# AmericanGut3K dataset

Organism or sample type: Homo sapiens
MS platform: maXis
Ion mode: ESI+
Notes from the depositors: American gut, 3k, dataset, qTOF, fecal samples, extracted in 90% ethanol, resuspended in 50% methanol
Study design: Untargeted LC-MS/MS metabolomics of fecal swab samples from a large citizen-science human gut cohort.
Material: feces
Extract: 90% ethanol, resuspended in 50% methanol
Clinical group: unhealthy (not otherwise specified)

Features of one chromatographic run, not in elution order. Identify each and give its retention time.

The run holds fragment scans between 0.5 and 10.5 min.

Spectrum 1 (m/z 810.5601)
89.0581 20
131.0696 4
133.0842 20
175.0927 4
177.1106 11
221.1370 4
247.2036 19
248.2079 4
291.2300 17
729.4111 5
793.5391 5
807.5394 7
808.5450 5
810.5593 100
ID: The ion is C41H80NO14+. Estimated probability 0.94. tR 6.4 min.
Annotated peaks: 89.0581 C4H9O2+; 131.0696 C6H11O3+; 133.0842 C6H13O3+; 177.1106 C8H17O4+; 221.1370 C10H21O5+; 247.2036 C17H27O+; 291.2300 C19H31O2+; 810.5593 C41H80NO14+ precursor

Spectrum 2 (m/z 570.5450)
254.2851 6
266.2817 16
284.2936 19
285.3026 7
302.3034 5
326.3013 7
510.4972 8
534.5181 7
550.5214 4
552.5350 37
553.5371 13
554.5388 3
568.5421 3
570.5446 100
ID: [M+H]+ of Cer 35:0;O3, C35H71NO4. Estimated probability 0.93. tR 9.6 min.
Annotated peaks: 266.2817 C18H36N+; 284.2936 C18H38NO+; 302.3034 C18H40NO2+; 326.3013 C20H40NO2+; 534.5181 C35H68NO2+ (loss of 2 H2O); 552.5350 C35H70NO3+ (loss of H2O); 570.5446 C35H72NO4+ precursor

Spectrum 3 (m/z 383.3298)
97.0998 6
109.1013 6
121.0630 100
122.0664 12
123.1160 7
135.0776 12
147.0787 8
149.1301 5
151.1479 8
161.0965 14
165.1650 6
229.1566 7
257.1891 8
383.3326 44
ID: The ion is C27H43O+. Estimated probability 0.93. tR 9.0 min.
Annotated peaks: 97.0998 C7H13+; 109.1013 C8H13+; 121.0630 C8H9O+; 123.1160 C9H15+; 135.0776 C9H11O+; 147.0787 C10H11O+; 149.1301 C11H17+; 151.1479 C11H19+; 161.0965 C11H13O+; 229.1566 C16H21O+; 257.1891 C18H25O+

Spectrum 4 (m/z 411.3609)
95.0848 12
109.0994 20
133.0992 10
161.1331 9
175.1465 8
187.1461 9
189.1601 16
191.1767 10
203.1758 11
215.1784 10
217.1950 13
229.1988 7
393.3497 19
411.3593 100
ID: The ion is C29H47O+. Estimated probability 1.00. tR 7.4 min.
Annotated peaks: 95.0848 C7H11+; 109.0994 C8H13+; 133.0992 C10H13+; 175.1465 C13H19+; 187.1461 C14H19+; 189.1601 C14H21+; 191.1767 C14H23+; 203.1758 C15H23+; 215.1784 C16H23+; 217.1950 C16H25+; 393.3497 C29H45+ (loss of H2O); 411.3593 C29H47O+ precursor

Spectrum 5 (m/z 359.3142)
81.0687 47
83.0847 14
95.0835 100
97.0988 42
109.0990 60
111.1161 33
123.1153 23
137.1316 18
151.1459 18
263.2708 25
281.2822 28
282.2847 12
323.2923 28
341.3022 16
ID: Likely formula C21H42O4 ([M+H]+, ion C21H43O4+). Estimated probability 0.98. tR 7.6 min.
Structure candidates for C21H42O4 [M+H]+, most likely first: CCCCCCCCCCCCCCCC(O)CC(O)COC(C)=O (in silico): 0.15; other: 0.85
Annotated peaks: 81.0687 C6H9+; 83.0847 C6H11+; 95.0835 C7H11+; 97.0988 C7H13+; 109.0990 C8H13+; 111.1161 C8H15+; 123.1153 C9H15+; 137.1316 C10H17+; 151.1459 C11H19+; 263.2708 C19H35+ (loss of C2H8O4); 281.2822 C19H37O+ (loss of C2H6O3); 323.2923 C21H39O2+ (loss of 2 H2O); 341.3022 C21H41O3+ (loss of H2O)

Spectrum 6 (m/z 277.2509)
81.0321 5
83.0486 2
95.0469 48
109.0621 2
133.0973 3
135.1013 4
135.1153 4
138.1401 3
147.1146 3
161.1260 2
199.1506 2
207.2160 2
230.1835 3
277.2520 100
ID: The ion is C19H33O+. Estimated probability 1.00. tR 7.4 min.
Structure candidates for C19H32O [M+H]+, most likely first: 2-[(E)-pentadec-1-enyl]furan, CCCCCCCCCCCCCC=Cc1ccco1: 0.30; other: 0.70
Annotated peaks: 81.0321 C5H5O+; 83.0486 C5H7O+; 95.0469 C6H7O+; 109.0621 C7H9O+; 135.1153 C10H15+; 147.1146 C11H15+; 277.2520 C19H33O+ precursor

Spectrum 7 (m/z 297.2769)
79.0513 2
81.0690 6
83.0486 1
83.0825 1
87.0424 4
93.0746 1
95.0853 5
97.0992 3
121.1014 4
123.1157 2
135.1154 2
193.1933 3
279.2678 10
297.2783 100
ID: The ion is C19H37O2+. Estimated probability 1.00. tR 7.1 min.
Annotated peaks: 81.0690 C6H9+; 83.0486 C5H7O+; 87.0424 C4H7O2+; 95.0853 C7H11+; 97.0992 C7H13+; 121.1014 C9H13+; 123.1157 C9H15+; 135.1154 C10H15+; 193.1933 C14H25+; 279.2678 C19H35O+ (loss of H2O); 297.2783 C19H37O2+ precursor

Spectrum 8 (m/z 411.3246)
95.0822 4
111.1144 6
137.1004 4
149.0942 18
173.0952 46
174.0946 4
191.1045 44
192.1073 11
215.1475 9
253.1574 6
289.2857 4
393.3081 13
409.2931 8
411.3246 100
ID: The ion is C28H43O2+. Estimated probability 0.99. tR 7.7 min.
Structure candidates, most likely first: Ergosterol peroxide, CC(C)C(C)C=CC(C)C1CCC2C1(C)CCC1C23C=CC2(CC(O)CCC12C)OO3 as [M+H-H2O]+: 0.30; 3beta,5alpha-dihydroxyergosta-7,22-dien-6-one, CC(C)C(C)C=CC(C)C1CCC2C3=CC(=O)C4(O)CC(O)CCC4(C)C3CCC21C as [M+H-H2O]+: 0.04; (6alpha,22E)-6-Hydroxy-4,7,22-ergostatrien-3-one, CC(C)C(C)C=CC(C)C1CCC2C3=CC(O)C4=CC(=O)CCC4(C)C3CCC21C as [M+H]+: 0.04; other: 0.62
Annotated peaks: 111.1144 C8H15+; 149.0942 C10H13O+; 173.0952 C12H13O+; 191.1045 C12H15O2+; 253.1574 C18H21O+; 289.2857 C21H37+; 393.3081 C28H41O+ (loss of H2O); 411.3246 C28H43O2+ precursor

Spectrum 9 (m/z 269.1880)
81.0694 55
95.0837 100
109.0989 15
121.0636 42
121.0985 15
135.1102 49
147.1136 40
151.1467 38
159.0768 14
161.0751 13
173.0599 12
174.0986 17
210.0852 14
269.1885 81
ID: The ion is C19H25O+. Estimated probability 0.97. tR 5.6 min.
Structure candidates for C19H26O2 [M+H-H2O]+, most likely first: Boldenone, CC12C=CC(=O)C=C1CCC1C2CCC2(C)C(O)CCC12: 0.10; other: 0.90
Annotated peaks: 81.0694 C6H9+; 95.0837 C7H11+; 109.0989 C8H13+; 121.0636 C8H9O+; 121.0985 C9H13+; 151.1467 C11H19+; 269.1885 C19H25O+ precursor

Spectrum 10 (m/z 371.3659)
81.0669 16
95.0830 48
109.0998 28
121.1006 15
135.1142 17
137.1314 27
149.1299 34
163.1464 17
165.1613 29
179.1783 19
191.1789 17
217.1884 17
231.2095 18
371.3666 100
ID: The ion is C27H47+. Estimated probability 1.00. tR 9.9 min.
Annotated peaks: 95.0830 C7H11+; 109.0998 C8H13+; 121.1006 C9H13+; 135.1142 C10H15+; 137.1314 C10H17+; 149.1299 C11H17+; 163.1464 C12H19+; 165.1613 C12H21+; 179.1783 C13H23+; 191.1789 C14H23+; 231.2095 C17H27+; 371.3666 C27H47+ precursor

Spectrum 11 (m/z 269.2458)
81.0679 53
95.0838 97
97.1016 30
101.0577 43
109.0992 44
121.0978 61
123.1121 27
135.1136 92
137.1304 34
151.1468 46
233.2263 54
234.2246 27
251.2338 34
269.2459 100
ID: The ion is C17H33O2+. Estimated probability 1.00. tR 5.9 min.
Annotated peaks: 81.0679 C6H9+; 95.0838 C7H11+; 97.1016 C7H13+; 101.0577 C5H9O2+; 109.0992 C8H13+; 137.1304 C10H17+; 151.1468 C11H19+; 233.2263 C17H29+ (loss of 2 H2O); 251.2338 C17H31O+ (loss of H2O); 269.2459 C17H33O2+ precursor

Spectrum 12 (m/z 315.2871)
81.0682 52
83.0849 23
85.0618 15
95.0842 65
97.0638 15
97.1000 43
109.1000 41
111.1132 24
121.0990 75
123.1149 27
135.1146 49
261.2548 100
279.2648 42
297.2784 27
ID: The ion is C19H39O3+. Estimated probability 1.00. tR 6.6 min.
Annotated peaks: 81.0682 C6H9+; 83.0849 C6H11+; 95.0842 C7H11+; 97.0638 C6H9O+; 97.1000 C7H13+; 109.1000 C8H13+; 121.0990 C9H13+; 123.1149 C9H15+; 135.1146 C10H15+; 261.2548 C19H33+ (loss of 3 H2O); 279.2648 C19H35O+ (loss of 2 H2O); 297.2784 C19H37O2+ (loss of H2O)

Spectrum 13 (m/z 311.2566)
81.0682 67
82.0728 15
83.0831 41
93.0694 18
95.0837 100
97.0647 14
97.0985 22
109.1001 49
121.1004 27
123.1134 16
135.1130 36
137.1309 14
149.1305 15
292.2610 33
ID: The ion is C19H35O3+. Class: Fatty Acyls. Estimated probability 1.00. tR 6.5 min.
Annotated peaks: 81.0682 C6H9+; 83.0831 C6H11+; 93.0694 C7H9+; 95.0837 C7H11+; 97.0647 C6H9O+; 97.0985 C7H13+; 109.1001 C8H13+; 121.1004 C9H13+; 137.1309 C10H17+; 149.1305 C11H17+

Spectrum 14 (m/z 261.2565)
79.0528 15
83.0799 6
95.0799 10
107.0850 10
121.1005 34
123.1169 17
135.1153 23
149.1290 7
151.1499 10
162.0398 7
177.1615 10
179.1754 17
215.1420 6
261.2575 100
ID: The ion is C19H33+. Estimated probability 0.92. tR 6.6 min.
Annotated peaks: 79.0528 C6H7+; 107.0850 C8H11+; 121.1005 C9H13+; 123.1169 C9H15+; 135.1153 C10H15+; 177.1615 C13H21+ (loss of C6H12); 261.2575 C19H33+ precursor

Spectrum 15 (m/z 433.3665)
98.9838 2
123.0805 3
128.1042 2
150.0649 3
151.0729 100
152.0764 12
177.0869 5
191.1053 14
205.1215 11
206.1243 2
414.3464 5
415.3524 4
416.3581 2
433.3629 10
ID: Likely formula C28H48O3 ([M+H]+, ion C28H49O3+). Estimated probability 0.94. tR 7.9 min.
Structure candidates for C28H48O3 [M+H]+, most likely first: 13'-Hydroxy-gamma-tocopherol, Cc1c(O)cc2c(c1C)OC(C)(CCCC(C)CCCC(C)CCCC(C)CO)CC2: 0.30; Cc1cc(O)c(C)c2c1OC(C)(CCCC(C)CCCC(C)CCCC(C)CO)CC2 (in silico): 0.04; other: 0.66
Annotated peaks: 151.0729 C9H11O2+; 191.1053 C12H15O2+; 205.1215 C13H17O2+; 415.3524 C28H47O2+ (loss of H2O); 433.3629 C28H49O3+ precursor

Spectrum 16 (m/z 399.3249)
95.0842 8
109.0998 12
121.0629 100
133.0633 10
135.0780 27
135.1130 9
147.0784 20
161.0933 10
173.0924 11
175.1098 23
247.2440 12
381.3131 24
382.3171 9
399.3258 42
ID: Tentative composition C27H43O2+. Estimated probability 0.77. tR 7.1 min.
Annotated peaks: 95.0842 C7H11+; 109.0998 C8H13+; 121.0629 C8H9O+; 133.0633 C9H9O+; 135.0780 C9H11O+; 147.0784 C10H11O+; 161.0933 C11H13O+; 175.1098 C12H15O+; 381.3131 C27H41O+ (loss of H2O); 399.3258 C27H43O2+ precursor

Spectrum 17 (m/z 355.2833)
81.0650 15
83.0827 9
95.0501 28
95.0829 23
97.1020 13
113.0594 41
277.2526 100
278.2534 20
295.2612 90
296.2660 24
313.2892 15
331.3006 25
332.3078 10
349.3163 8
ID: Likely formula C21H38O4 ([M+H]+, ion C21H39O4+). Estimated probability 0.92. tR 7.4 min.
Structure candidates for C21H38O4 [M+H]+, most likely first: Persenone B, CCCCCCCCCCCCCC=CC(=O)CC(O)COC(C)=O: 0.45; C=CCCCCCCCC(O)C1CC(OC(C)=O)C(CCCCC)O1: 0.03; other: 0.52
Annotated peaks: 95.0501 C6H7O+; 95.0829 C7H11+; 97.1020 C7H13+; 113.0594 C6H9O2+; 277.2526 C19H33O+ (loss of C2H6O3); 295.2612 C19H35O2+ (loss of C2H4O2)

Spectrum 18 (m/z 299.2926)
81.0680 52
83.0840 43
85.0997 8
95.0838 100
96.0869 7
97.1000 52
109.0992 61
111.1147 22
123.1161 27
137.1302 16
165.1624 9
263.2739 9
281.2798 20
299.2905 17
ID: The ion is C19H39O2+. Estimated probability 1.00. tR 7.0 min.
Annotated peaks: 81.0680 C6H9+; 83.0840 C6H11+; 85.0997 C6H13+; 95.0838 C7H11+; 97.1000 C7H13+; 109.0992 C8H13+; 111.1147 C8H15+; 123.1161 C9H15+; 137.1302 C10H17+; 263.2739 C19H35+ (loss of 2 H2O); 281.2798 C19H37O+ (loss of H2O); 299.2905 C19H39O2+ precursor
